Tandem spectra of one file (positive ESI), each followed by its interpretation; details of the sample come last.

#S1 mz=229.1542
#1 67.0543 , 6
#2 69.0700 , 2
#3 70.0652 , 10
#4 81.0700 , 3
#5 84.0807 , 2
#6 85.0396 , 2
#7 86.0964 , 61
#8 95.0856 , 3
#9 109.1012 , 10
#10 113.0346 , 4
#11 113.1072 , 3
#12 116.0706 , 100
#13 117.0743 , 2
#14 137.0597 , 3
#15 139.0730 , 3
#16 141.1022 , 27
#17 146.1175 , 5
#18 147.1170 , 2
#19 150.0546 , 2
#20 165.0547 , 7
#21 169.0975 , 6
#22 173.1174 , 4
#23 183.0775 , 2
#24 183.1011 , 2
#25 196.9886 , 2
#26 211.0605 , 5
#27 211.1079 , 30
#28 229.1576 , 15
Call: C11H21N2O3+; most likely C11H20N2O3 as [M+H]+. No structure assigned. Retention time: 58 s.
Fragment ions: 67.0543 C5H7+; 70.0652 C4H8N+; 86.0964 C5H12N+; 109.1012 C8H13+; 116.0706 C5H10NO2+; 141.1022 C7H13N2O+ loss of C4H8O2; 146.1175 C7H16NO2+ loss of C4H5NO; 169.0975 C8H13N2O2+ loss of C3H8O
Possible structures for C11H20N2O3 [M+H]+ (probability): Leucylproline, CC(C)CC(N)C(=O)N1CCCC1C(=O)O (0.30); H-Ile-Pro-OH, CCC(C)C(N)C(=O)N1CCCC1C(=O)O (0.15); something else (0.55)

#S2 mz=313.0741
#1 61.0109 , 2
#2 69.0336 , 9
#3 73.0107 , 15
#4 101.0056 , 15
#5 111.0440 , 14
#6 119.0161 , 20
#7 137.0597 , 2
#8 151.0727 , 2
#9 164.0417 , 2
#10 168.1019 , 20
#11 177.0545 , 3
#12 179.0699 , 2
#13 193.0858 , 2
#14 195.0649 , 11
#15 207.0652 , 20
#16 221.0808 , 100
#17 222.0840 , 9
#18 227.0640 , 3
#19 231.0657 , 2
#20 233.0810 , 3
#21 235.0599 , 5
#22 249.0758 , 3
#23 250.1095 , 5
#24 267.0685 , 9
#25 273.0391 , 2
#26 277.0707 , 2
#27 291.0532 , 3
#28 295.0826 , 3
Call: C14H17O6S+; most likely C14H16O6S as [M+H]+. No structure assigned. Class: Benzopyrans. Retention time: 180 s.
Fragment ions: 69.0336 C4H5O+; 73.0107 C3H5S+; 101.0056 C4H5OS+; 111.0440 C6H7O2+; 119.0161 C4H7O2S+; 195.0649 C10H11O4+; 207.0652 C11H11O4+; 221.0808 C12H13O4+ loss of C2H4O2S; 235.0599 C12H11O5+ loss of C2H6OS; 267.0685 C13H15O4S+ loss of CH2O2

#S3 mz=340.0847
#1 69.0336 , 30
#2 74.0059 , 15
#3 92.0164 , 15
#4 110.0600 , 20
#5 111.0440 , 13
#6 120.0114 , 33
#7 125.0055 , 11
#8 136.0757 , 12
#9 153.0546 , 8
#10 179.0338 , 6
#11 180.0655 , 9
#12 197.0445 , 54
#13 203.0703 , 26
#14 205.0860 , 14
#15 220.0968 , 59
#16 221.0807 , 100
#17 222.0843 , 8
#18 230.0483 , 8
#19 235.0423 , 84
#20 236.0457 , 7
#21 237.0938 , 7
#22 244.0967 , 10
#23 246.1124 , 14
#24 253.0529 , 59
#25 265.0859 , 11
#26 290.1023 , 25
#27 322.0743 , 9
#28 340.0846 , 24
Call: C15H18NO6S+; most likely C15H17NO6S as [M+H]+. No structure assigned. Retention time: 200 s.
Fragment ions: 69.0336 C4H5O+; 74.0059 C2H4NS+; 92.0164 C2H6NOS+; 110.0600 C6H8NO+; 111.0440 C6H7O2+; 120.0114 C3H6NO2S+; 125.0055 C6H5OS+; 136.0757 C8H10NO+; 153.0546 C8H9O3+; 179.0338 C9H7O4+; 180.0655 C9H10NO3+; 197.0445 C9H9O5+; 203.0703 C12H11O3+; 205.0860 C12H13O3+; 220.0968 C12H14NO3+; 221.0807 C12H13O4+; 230.0483 C9H12NO4S+; 235.0423 C12H11O3S+; 237.0938 C13H17O2S+; 244.0967 C14H14NO3+ loss of CH4O3S; 246.1124 C14H16NO3+ loss of CH2O3S; 253.0529 C12H13O4S+ loss of C3H5NO2; 290.1023 C15H16NO5+ loss of H2OS; 322.0743 C15H16NO5S+ loss of H2O; 340.0846 C15H18NO6S+ precursor

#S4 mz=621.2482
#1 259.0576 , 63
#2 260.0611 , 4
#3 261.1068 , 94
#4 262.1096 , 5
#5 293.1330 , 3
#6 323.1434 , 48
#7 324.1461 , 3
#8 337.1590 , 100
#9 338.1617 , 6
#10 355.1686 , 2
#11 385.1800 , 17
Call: No annotation. Retention time: 203 s.

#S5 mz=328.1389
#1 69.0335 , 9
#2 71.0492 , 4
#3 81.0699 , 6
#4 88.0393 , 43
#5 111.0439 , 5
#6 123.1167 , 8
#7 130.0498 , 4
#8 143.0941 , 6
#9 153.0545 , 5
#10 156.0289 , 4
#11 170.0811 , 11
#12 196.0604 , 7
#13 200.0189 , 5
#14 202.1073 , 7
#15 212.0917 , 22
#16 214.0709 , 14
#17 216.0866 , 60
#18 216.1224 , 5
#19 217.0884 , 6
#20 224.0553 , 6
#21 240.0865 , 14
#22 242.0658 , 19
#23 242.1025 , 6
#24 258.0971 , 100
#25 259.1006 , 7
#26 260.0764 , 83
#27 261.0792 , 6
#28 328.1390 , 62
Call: C15H22NO7+; most likely C15H21NO7 as [M+H]+. No structure assigned. Retention time: 207 s.
Fragment ions: 69.0335 C4H5O+; 81.0699 C6H9+; 88.0393 C3H6NO2+; 111.0439 C6H7O2+; 123.1167 C9H15+; 130.0498 C5H8NO3+; 153.0545 C8H9O3+; 156.0289 C6H6NO4+; 170.0811 C8H12NO3+; 196.0604 C9H10NO4+; 200.0189 C7H6NO6+; 202.1073 C9H16NO4+; 212.0917 C10H14NO4+; 214.0709 C9H12NO5+; 216.0866 C9H14NO5+; 216.1224 C10H18NO4+; 224.0553 C10H10NO5+; 240.0865 C11H14NO5+ loss of C4H8O2; 242.0658 C10H12NO6+ loss of C5H10O; 242.1025 C11H16NO5+ loss of C4H6O2; 258.0971 C11H16NO6+ loss of C4H6O; 260.0764 C10H14NO7+ loss of C5H8; 328.1390 C15H22NO7+ precursor

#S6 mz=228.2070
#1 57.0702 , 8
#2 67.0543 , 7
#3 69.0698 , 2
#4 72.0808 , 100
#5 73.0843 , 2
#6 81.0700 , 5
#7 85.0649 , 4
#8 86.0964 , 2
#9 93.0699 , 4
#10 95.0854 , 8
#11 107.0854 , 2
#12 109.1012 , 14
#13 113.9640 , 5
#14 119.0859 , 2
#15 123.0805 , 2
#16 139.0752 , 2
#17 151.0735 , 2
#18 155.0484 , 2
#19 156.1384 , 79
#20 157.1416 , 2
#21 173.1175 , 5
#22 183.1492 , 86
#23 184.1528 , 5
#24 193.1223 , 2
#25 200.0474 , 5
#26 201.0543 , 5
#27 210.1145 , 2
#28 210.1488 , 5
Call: The ion is C12H26N3O+. Retention time: 212 s.
Fragment ions: 57.0702 C4H9+; 67.0543 C5H7+; 72.0808 C4H10N+; 81.0700 C6H9+; 85.0649 C5H9O+; 93.0699 C7H9+; 95.0854 C7H11+; 109.1012 C8H13+; 156.1384 C9H18NO+ loss of C3H8N2; 183.1492 C10H19N2O+ loss of C2H7N

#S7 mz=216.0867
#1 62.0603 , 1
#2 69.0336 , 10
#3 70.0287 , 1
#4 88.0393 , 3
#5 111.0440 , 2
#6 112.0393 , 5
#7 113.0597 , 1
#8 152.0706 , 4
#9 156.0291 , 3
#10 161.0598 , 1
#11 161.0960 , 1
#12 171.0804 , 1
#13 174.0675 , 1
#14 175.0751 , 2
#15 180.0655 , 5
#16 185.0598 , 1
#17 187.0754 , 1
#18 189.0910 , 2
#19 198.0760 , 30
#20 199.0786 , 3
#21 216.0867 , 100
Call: The ion is C9H14NO5+. Retention time: 213 s.
Fragment ions: 69.0336 C4H5O+; 88.0393 C3H6NO2+; 111.0440 C6H7O2+; 112.0393 C5H6NO2+; 152.0706 C8H10NO2+ loss of CH2O2 + H2O; 156.0291 C6H6NO4+ loss of C3H8O; 180.0655 C9H10NO3+ loss of 2 H2O; 198.0760 C9H12NO4+ loss of H2O; 216.0867 C9H14NO5+ precursor

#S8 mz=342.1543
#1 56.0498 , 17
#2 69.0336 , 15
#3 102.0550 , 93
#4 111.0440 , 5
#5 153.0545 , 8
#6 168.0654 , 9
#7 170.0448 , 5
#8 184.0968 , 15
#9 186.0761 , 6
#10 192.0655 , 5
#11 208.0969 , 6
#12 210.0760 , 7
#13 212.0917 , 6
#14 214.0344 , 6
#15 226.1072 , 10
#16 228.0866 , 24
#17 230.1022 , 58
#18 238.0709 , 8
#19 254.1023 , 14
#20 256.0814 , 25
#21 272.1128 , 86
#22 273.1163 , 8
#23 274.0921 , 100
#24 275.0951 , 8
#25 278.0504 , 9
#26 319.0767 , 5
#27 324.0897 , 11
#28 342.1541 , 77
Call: The ion is C16H24NO7+. Retention time: 228 s.
Fragment ions: 56.0498 C3H6N+; 69.0336 C4H5O+; 102.0550 C4H8NO2+; 111.0440 C6H7O2+; 153.0545 C8H9O3+; 168.0654 C8H10NO3+; 170.0448 C7H8NO4+; 184.0968 C9H14NO3+; 186.0761 C8H12NO4+; 192.0655 C10H10NO3+; 208.0969 C11H14NO3+; 210.0760 C10H12NO4+; 212.0917 C10H14NO4+; 214.0344 C8H8NO6+; 226.1072 C11H16NO4+; 228.0866 C10H14NO5+; 230.1022 C10H16NO5+; 238.0709 C11H12NO5+; 254.1023 C12H16NO5+ loss of C4H8O2; 256.0814 C11H14NO6+ loss of C5H10O; 272.1128 C12H18NO6+ loss of C4H6O; 274.0921 C11H16NO7+ loss of C5H8; 342.1541 C16H24NO7+ precursor

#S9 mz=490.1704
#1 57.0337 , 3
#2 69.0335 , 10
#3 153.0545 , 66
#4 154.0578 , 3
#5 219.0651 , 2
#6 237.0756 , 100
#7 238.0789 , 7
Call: Ion formula probably C24H28NO10+. Another ion of the same compound would help confirm this. Retention time: 229 s.
Fragment ions: 69.0335 C4H5O+; 153.0545 C8H9O3+; 237.0756 C12H13O5+

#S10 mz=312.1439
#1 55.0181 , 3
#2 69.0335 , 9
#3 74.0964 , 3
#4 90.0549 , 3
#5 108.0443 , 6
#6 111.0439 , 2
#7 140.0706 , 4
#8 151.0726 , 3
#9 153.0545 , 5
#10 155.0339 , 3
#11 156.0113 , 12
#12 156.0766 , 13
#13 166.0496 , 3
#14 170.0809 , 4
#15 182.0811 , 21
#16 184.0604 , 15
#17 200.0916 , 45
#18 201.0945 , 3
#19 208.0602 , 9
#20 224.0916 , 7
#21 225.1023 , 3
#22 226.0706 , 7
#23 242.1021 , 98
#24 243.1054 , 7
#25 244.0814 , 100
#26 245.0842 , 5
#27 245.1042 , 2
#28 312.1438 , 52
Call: The ion is C15H22NO6+. Retention time: 230 s.
Fragment ions: 69.0335 C4H5O+; 108.0443 C6H6NO+; 140.0706 C7H10NO2+; 153.0545 C8H9O3+; 182.0811 C9H12NO3+; 184.0604 C8H10NO4+; 200.0916 C9H14NO4+; 208.0602 C10H10NO4+; 224.0916 C11H14NO4+ loss of C4H8O2; 226.0706 C10H12NO5+ loss of C5H10O; 242.1021 C11H16NO5+ loss of C4H6O; 244.0814 C10H14NO6+ loss of C5H8; 312.1438 C15H22NO6+ precursor

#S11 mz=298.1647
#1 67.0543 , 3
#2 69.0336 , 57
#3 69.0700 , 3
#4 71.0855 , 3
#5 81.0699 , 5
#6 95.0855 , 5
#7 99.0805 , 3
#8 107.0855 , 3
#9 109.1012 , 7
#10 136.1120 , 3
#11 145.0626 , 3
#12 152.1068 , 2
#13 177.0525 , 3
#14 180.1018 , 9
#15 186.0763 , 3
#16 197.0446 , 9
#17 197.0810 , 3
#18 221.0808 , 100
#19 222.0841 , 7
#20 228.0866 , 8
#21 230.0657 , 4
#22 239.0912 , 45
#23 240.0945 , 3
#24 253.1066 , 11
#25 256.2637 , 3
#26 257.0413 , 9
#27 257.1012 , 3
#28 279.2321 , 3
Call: C15H24NO5+; most likely C15H20O5 as [M+NH4]+. No structure assigned. Retention time: 239 s.
Fragment ions: 69.0336 C4H5O+; 81.0699 C6H9+; 95.0855 C7H11+; 109.1012 C8H13+; 180.1018 C10H14NO2+; 197.0446 C9H9O5+; 221.0808 C12H13O4+ loss of C3H11NO; 228.0866 C10H14NO5+ loss of C5H10; 239.0912 C12H15O5+ loss of C3H9N; 253.1066 C13H17O5+ loss of C2H7N

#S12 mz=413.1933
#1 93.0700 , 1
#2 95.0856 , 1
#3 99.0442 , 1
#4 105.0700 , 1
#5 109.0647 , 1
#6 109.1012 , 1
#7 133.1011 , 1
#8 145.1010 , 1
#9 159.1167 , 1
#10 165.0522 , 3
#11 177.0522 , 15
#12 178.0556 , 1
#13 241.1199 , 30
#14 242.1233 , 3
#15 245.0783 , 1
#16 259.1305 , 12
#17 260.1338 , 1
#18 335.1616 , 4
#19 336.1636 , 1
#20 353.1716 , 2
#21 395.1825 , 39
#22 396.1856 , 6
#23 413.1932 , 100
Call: C22H30NaO6+; most likely C22H30O6 as [M+Na]+. No structure assigned. Retention time: 251 s.
Fragment ions: 165.0522 C7H10NaO3+; 177.0522 C8H10NaO3+; 241.1199 C14H18NaO2+; 259.1305 C14H20NaO3+; 335.1616 C20H24NaO3+ loss of C2H6O3; 353.1716 C20H26NaO4+ loss of C2H4O2; 395.1825 C22H28NaO5+ loss of H2O; 413.1932 C22H30NaO6+ precursor

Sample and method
Organism: Alternaria
Instrument: Q Exactive
Preparation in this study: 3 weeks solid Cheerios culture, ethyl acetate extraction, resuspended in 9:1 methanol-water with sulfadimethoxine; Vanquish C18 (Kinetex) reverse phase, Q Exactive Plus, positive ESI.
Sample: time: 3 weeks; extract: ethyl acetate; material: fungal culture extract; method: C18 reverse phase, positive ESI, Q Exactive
Data set: Chemical and Genetic Fungal Diversity
MassIVE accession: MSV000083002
